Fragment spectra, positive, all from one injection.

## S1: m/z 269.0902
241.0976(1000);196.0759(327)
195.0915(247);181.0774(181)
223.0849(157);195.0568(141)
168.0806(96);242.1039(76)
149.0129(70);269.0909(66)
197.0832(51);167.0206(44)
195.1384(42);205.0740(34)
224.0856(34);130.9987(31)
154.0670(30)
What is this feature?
No confident match or formula. RT = 5.2 min

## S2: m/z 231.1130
158.0970(1000) C11H12N+;143.0730(347) C10H9N+•
168.0818(250);130.0646(197) C9H8N+ indolylmethyl (quinolinium)
146.0598(191) C9H8NO+;156.0811(165) C11H10N+
154.0648(141) C11H8N+;169.0860(101)
157.0893(96);159.0999(95)
134.9727(79);162.9675(74)
113.9639(65);214.0880(63)
188.0706(62) C11H10NO2+;168.0606(54)
175.0403(54);116.0579(53)
Identity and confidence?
Level 2: Tetrahydroharman-3-carboxylic acid | C13H14N2O2 | [M+H]+ | CC1NC(C(=O)O)Cc2c1[nH]c1ccccc21. RT = 2.5 min

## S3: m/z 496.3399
184.0730(1000) C5H15NO4P+;104.1074(257) C5H14NO+
496.3430(228) precursor;124.9997(117) C2H6O4P+
185.0767(79);86.0957(65) C5H12N+
478.3277(42) C24H49NO6P+;258.1121(39)
313.2754(38);105.1107(31)
Which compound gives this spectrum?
Fragments are those of a lysophosphatidylcholine. Mass fits LPC 16:0, C24H50NO7P, as [M+H]+. RT = 6.7 min

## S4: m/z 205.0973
118.0645(1000) C8H8N+ (piece *c1c[nH]c2ccccc12);146.0607(811) C9H8NO+
143.0729(435) C10H9N+•;144.0799(410) C10H10N+
132.0803(226) C9H10N+ (piece *Cc1c[nH]c2ccccc12);142.0653(188) C10H8N+
170.0604(177) C11H8NO+;115.0543(155) C9H7+
159.0904(153);130.0677(125)
188.0709(123) C11H10NO2+;147.0667(63)
135.0235(57);119.0726(50)
91.0522(49)
Identity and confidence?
[M+H]+ of Tryptophan (C11H12N2O2); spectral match. NC(Cc1c[nH]c2ccccc12)C(=O)O. Compound class: Organoheterocyclic compounds > Indoles and derivatives. RT = 1.1 min

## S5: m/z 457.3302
217.1216(1000) C14H17O2+;207.1740(350) C14H23O+
189.1631(263) C14H21+;218.1255(126)
213.1262(114);135.1171(97) C10H15+
421.3098(89) C29H41O2+;439.3211(86) C29H43O3+
231.1407(78);249.1475(76) C15H21O3+
133.1012(71) C10H13+;119.0851(69) C9H11+
208.1767(69);422.3140(54)
107.0851(53) C8H11+;245.1570(46)
190.1661(42);105.0705(41) C8H9+
Annotation?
C29H45O4+; most likely C29H44O4 as [M+H]+. No structure assigned. (p = 0.90). RT = 6.0 min

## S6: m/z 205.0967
146.0596(1000) C9H8NO+;118.0647(730) C8H8N+ (piece *c1c[nH]c2ccccc12)
144.0806(499) C10H10N+;143.0725(407) C10H9N+•
142.0657(234) C10H8N+;132.0798(219) C9H10N+ (piece *Cc1c[nH]c2ccccc12)
188.0696(180) C11H10NO2+;130.0646(166) C9H8N+ indolylmethyl (quinolinium)
117.0586(160);170.0606(151) C11H8NO+
159.0928(146);91.0550(109) C7H7+
115.0526(97);119.0703(62)
147.0655(59);116.0570(38)
171.0579(35);160.0752(34)
What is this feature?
Level 2: Tryptophan | C11H12N2O2 | [M+H]+ | c1cccc2c(CC(N)C(=O)O)c[nH]c12. RT = 1.1 min

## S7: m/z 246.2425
246.2437(1000) precursor;228.2320(199) C14H30NO+
106.0856(151);102.0912(101)
88.0772(91);229.2324(35)
Which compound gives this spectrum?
The ion is C14H32NO2+. (p = 1.00). RT = 4.7 min

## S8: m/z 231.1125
158.0964(1000) C11H12N+;143.0729(407) C10H9N+•
168.0804(278) C12H10N+;130.0650(174) C9H8N+ indolylmethyl (quinolinium)
154.0650(126) C11H8N+;157.0884(124) C11H11N+•
156.0807(116) C11H10N+;144.0789(101)
159.0996(98);146.0602(95) C9H8NO+
169.0851(60);118.0655(44) C8H8N+
167.0726(35);188.0703(34) C11H10NO2+
Identity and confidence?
C13H14N2O2, seen as [M+H]+. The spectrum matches Tetrahydroharman-3-carboxylic acid, C1c2c([nH]c3ccccc23)C(C)NC1C(=O)O (MSI level 2). RT = 2.6 min

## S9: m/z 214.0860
168.0806(1000) C12H10N+;167.0732(374) C12H9N+•
154.0648(316) C11H8N+;169.0854(129)
144.0823(88);155.0709(81)
130.0666(62);141.0718(44)
172.0763(42) C11H10NO+;143.0716(36)
196.0757(34);170.0927(30)
Which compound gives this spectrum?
C13H12NO2+; most likely C13H11NO2 as [M+H]+. No structure assigned. (p = 0.95). RT = 2.6 min.
Candidates for C13H11NO2 [M+H]+, with the chance of each: 5-(1H-indol-3-yl)penta-2,4-dienoic acid, O=C(O)C=CC=Cc1c[nH]c2ccccc12 0.07; 2-(3H-pyrrolo[1,2-a]indol-3-yl)acetic acid, O=C(O)CC1C=Cn2c1cc1ccccc12 0.05; not listed 0.88

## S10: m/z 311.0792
156.0767(1000) C6H10N3O2+;156.0114(345) C6H6NO2S+
108.0444(253) C6H6NO+;311.0799(233) precursor
92.0500(146) C6H6N+;245.1017(108)
154.0611(83) C6H8N3O2+;155.0677(79)
157.0801(52);218.0235(52) C6H8N3O4S+
173.0577(51);230.0790(44)
127.0534(43) C10H7+;141.0555(32) C7H9O3+
Which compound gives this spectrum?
[M+H]+ of Sulfadimethoxine (C12H14N4O4S); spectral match. COc1cc(NS(=O)(=O)c2ccc(N)cc2)nc(OC)n1 The spectrum does not separate it from Sulfadoxine (COc1ncnc(NS(=O)(=O)c2ccc(N)cc2)c1OC). Compound class: Benzenoids / Benzene and substituted derivatives. RT = 4.0 min

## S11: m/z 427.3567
205.1585(1000) C14H21O+;207.1748(526) C14H23O+
189.1637(351) C14H21+;409.3460(278) C29H45O+
163.1489(196) C12H19+;187.1491(189)
147.1166(181) C11H15+;206.1613(175)
201.1636(159) C15H21+;149.1322(158) C11H17+
135.1168(150) C10H15+;177.1631(144) C13H21+
255.2082(137);427.3557(129) precursor
219.1750(126) C15H23O+;119.0860(121) C9H11+
191.1780(112);215.1779(102)
Best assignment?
The ion is C29H47O2+. Class: Prenol lipids. (p = 1.00). RT = 7.4 min

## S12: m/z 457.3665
457.3673(1000) precursor;439.3564(129) C30H47O2+
189.1640(120) C14H21+;249.1846(100) C16H25O2+
175.1485(91) C13H19+;203.1793(79) C15H23+
231.1741(67) C16H23O+;440.3617(64)
177.1621(60);303.2300(58)
135.1168(48) C10H15+;285.2233(47)
161.1338(46);221.1912(45)
441.3387(43);173.1331(42) C13H17+
191.1790(42) C14H23+;133.1005(40) C10H13+
Best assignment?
C30H49O3+; most likely C30H48O3 as [M+H]+. No structure assigned. Class: Prenol lipids. (p = 0.95). RT = 7.0 min

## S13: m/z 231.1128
158.0966(1000) C11H12N+;143.0733(361) C10H9N+•
168.0805(260) C12H10N+;157.0882(173) C11H11N+•
130.0652(139) C9H8N+ indolylmethyl (quinolinium);159.0992(136)
156.0812(133) C11H10N+;154.0656(126) C11H8N+
144.0798(125) C10H10N+;146.0593(83) C9H8NO+
118.0643(68) C8H8N+;155.0721(43)
167.0728(40);142.0629(40)
169.0875(39);214.0838(36)
188.0706(34) C11H10NO2+
Which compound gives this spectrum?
Level 2: Tetrahydroharman-3-carboxylic acid | C13H14N2O2 | [M+H]+ | N1C(C(=O)O)Cc2c([nH]c3ccccc23)C1C. RT = 2.6 min

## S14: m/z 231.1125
158.0966(1000) C11H12N+;143.0730(401) C10H9N+•
168.0811(290) C12H10N+;130.0648(182) C9H8N+ indolylmethyl (quinolinium)
154.0663(115);157.0891(112) C11H11N+•
156.0805(111) C11H10N+;159.0994(102)
144.0794(102);146.0604(89) C9H8NO+
118.0648(61) C8H8N+;169.0859(61)
167.0724(38);188.0701(35) C11H10NO2+
What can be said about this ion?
[M+H]+, C13H14N2O2, C1c2c([nH]c3ccccc23)C(C)NC1C(=O)O, Tetrahydroharman-3-carboxylic acid [level 2]. Belongs to Alkaloids and derivatives / Harmala alkaloids. RT = 2.6 min

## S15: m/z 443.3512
443.3514(1000) precursor;425.3406(322) C29H45O2+
231.1738(321) C16H23O+;407.3308(203) C29H43O+
175.1477(177) C13H19+;427.3582(170)
271.2039(155);177.1644(139) C13H21+
217.1576(138) C15H21O+;189.1637(114) C14H21+
426.3460(91);135.1156(84)
121.1012(82) C9H13+;285.2200(79) C20H29O+
235.1666(75);201.1621(72)
187.1477(71) C14H19+;207.1739(63) C14H23O+
Which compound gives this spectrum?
The ion is C29H47O3+. (p = 1.00). RT = 6.9 min

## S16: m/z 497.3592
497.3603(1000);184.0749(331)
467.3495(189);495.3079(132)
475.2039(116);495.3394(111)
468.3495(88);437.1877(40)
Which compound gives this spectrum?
Unassigned. RT = 6.6 min

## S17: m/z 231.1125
158.0963(1000) C11H12N+;143.0730(429) C10H9N+•
168.0803(291) C12H10N+;130.0653(183) C9H8N+ indolylmethyl (quinolinium)
157.0883(140) C11H11N+•;154.0650(130) C11H8N+
156.0803(123) C11H10N+;144.0793(118)
159.0995(98);146.0600(91) C9H8NO+
169.0858(60);118.0645(50) C8H8N+
167.0733(40);188.0700(36) C11H10NO2+
Annotation?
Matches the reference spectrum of Tetrahydroharman-3-carboxylic acid. Formula C13H14N2O2, ion [M+H]+, structure CC1NC(C(=O)O)Cc2c1[nH]c1ccccc21. RT = 2.7 min

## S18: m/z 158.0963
143.0734(1000) C10H9N+•;158.0965(166) precursor
115.0536(156) C9H7+;142.0647(149) C10H8N+
117.0577(119) C8H7N+•;144.0765(119)
130.0657(91) C9H8N+;91.0564(50)
156.0798(48);116.0621(41)
Best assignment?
The ion is C11H12N+. Possibly formed in the source. (p = 1.00). RT = 2.6 min

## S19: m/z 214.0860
168.0801(1000) C12H10N+;154.0652(369) C11H8N+
167.0725(334) C12H9N+•;169.0860(126)
144.0806(98) C10H10N+;130.0641(91)
155.0694(91);172.0756(54) C11H10NO+
170.0947(45);196.0770(37)
128.0600(32)
Which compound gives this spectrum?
C13H12NO2+; most likely C13H11NO2 as [M+H]+. No structure assigned. (p = 0.95). RT = 2.9 min.
Candidates for C13H11NO2 [M+H]+, with the chance of each: 5-(1H-indol-3-yl)penta-2,4-dienoic acid, O=C(O)C=CC=Cc1c[nH]c2ccccc12 0.07; 2-(3H-pyrrolo[1,2-a]indol-3-yl)acetic acid, O=C(O)CC1C=Cn2c1cc1ccccc12 0.05; not listed 0.88

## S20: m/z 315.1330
211.0856(1000) C13H11N2O+;283.1068(941) C16H15N2O3+
239.0813(824) C14H11N2O2+;185.0715(302) C11H9N2O+
212.0892(155);213.0666(148) C12H9N2O2+
284.1119(140);149.0128(94)
130.9988(89);167.0609(87) C11H7N2+
265.0989(79);240.0802(76)
149.0592(67) C9H9O2+;222.0808(57)
239.0416(53);247.0876(52) C16H11N2O+
105.0370(52);207.0941(49)
Best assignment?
C17H19N2O4+; most likely C17H18N2O4 as [M+H]+. No structure assigned. Class: Harmala alkaloids. (p = 0.95). RT = 3.4 min.
Candidates for C17H18N2O4 [M+H]+, with the chance of each: COC(CC(=O)c1nccc2c1[nH]c1ccccc12)C(O)CO (in silico) 0.18; not listed 0.82

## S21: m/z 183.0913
183.0913(1000) precursor;115.0542(228) C9H7+
142.0651(80) C10H8N+;168.0680(73) C11H8N2+•
144.0809(38) C10H10N+;116.0569(20)
156.0806(18) C11H10N+;143.0705(16)
169.0741(15);167.0629(14)
141.0578(13);181.0749(11)
129.0691(10) C10H9+;140.0496(10) C10H6N+
170.0833(10);154.0655(8)
155.0709(8)
What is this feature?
The ion is C12H11N2+. Class: Harmala alkaloids. (p = 1.00). RT = 3.2 min

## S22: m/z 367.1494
188.0701(1000) C11H10NO2+;146.0602(832) C9H8NO+
144.0807(436) C10H10N+;156.0806(323) C11H10N+
130.0646(312) C9H8N+;332.1123(199) C17H18NO6+
229.0968(198) C13H13N2O2+;132.0823(154)
218.0649(128) C8H12NO6+;183.0909(126) C12H11N2+
170.0600(118) C11H8NO+;276.1210(118)
168.0805(108) C12H10N+;303.1286(106)
118.0660(100) C8H8N+;147.0609(91)
189.0756(83);172.0618(80)
Best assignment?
[M+H]+ of C17H22N2O7. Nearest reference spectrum 1-beta-D-Glucopyranosyl-L-tryptophan, NC(Cc1cn(C2OC(CO)C(O)C(O)C2O)c2ccccc12)C(=O)O; the fit is partial, so an isomer is as likely. Compound class: Nucleosides, nucleotides, and analogues > Nucleoside and nucleotide analogues. RT = 1.0 min

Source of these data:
Source given for the study: food metagenome
Instrument: maXis
Study design: Untargeted LC-MS/MS metabolomics of simple and complex foods extracted in ethanol, part of a global food survey (plate 1). Samples were run at different dilutions alongside solvent blanks and standard mixes.
Preparation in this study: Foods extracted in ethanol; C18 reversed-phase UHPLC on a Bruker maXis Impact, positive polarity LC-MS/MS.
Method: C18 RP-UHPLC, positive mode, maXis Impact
Dose: 10x dilution
Material: food
Extract: ethanol
Data set: FOOD Project - Plate 1
MassIVE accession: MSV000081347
